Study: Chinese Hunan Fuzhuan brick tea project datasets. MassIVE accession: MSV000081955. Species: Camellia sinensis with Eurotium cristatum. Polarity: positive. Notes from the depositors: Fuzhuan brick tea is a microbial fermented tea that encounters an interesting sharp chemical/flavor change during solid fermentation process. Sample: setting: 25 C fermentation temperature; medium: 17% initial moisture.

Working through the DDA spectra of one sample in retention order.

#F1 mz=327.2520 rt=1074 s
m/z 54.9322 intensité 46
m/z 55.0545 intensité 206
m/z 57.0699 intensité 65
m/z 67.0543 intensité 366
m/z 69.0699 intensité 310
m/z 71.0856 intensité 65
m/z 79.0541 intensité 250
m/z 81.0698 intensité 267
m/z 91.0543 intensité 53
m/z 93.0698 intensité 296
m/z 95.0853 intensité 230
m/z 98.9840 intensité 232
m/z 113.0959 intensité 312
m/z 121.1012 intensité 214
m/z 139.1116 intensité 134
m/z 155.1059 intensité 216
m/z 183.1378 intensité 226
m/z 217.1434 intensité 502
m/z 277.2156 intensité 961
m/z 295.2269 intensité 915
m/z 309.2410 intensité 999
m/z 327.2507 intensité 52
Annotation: The ion is C19H35O4+. Class: Fatty Acyls.
Fragment ions: 327.2507 C19H35O4+ (precursor); 309.2410 C19H33O3+ (H2O lost); 295.2269 C18H31O3+ (CH4O lost); 277.2156 C18H29O2+ (CH6O2 lost); 217.1434 C11H21O4+; 183.1378 C11H19O2+; 155.1059 C9H15O2+; 139.1116 C9H15O+; 121.1012 C9H13+; 113.0959 C7H13O+; 95.0853 C7H11+; 93.0698 C7H9+; 91.0543 C7H7+; 81.0698 C6H9+; 79.0541 C6H7+; 71.0856 C5H11+; 69.0699 C5H9+; 67.0543 C5H7+; 57.0699 C4H9+; 55.0545 C4H7+

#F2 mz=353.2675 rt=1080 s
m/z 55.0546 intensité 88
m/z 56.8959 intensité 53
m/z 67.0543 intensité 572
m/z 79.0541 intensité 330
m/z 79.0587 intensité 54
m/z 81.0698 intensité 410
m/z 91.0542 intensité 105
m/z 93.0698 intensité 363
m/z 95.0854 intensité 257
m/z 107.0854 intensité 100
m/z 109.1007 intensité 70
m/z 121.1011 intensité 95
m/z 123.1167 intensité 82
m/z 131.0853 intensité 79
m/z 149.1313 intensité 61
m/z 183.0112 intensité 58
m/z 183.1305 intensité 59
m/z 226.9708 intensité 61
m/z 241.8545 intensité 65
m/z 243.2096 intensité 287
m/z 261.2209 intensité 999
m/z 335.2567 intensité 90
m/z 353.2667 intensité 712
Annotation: The ion is C21H37O4+.
Fragment ions: 353.2667 C21H37O4+ (precursor); 335.2567 C21H35O3+ (H2O lost); 261.2209 C18H29O+ (C3H8O3 lost); 243.2096 C18H27+; 149.1313 C11H17+; 131.0853 C10H11+; 123.1167 C9H15+; 121.1011 C9H13+; 109.1007 C8H13+; 107.0854 C8H11+; 95.0854 C7H11+; 93.0698 C7H9+; 91.0542 C7H7+; 81.0698 C6H9+; 79.0541 C6H7+; 67.0543 C5H7+; 55.0546 C4H7+

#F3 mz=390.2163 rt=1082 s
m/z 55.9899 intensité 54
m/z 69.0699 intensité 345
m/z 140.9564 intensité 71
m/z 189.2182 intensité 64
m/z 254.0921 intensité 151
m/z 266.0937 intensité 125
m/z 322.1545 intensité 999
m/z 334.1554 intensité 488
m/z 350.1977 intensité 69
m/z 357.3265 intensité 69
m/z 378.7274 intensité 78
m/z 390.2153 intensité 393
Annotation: C24H28N3O2+; most likely C24H27N3O2 as [M+H]+. No structure assigned.
Chance of each structure for C24H27N3O2 [M+H]+: C=CC(C)(C)c1[nH]c2c(CC=C(C)C)cccc2c1C=c1nc(O)c(=C)[nH]c1=O, p=0.10; C=CC(C)(C)c1[nH]c2ccc(CC=C(C)C)cc2c1C=c1nc(O)c(=C)[nH]c1=O, p=0.05; other, p=0.85
Fragment ions: 390.2153 C24H28N3O2+ (precursor); 334.1554 C20H20N3O2+ (C4H8 lost); 322.1545 C19H20N3O2+ (C5H8 lost); 254.0921 C14H12N3O2+; 69.0699 C5H9+
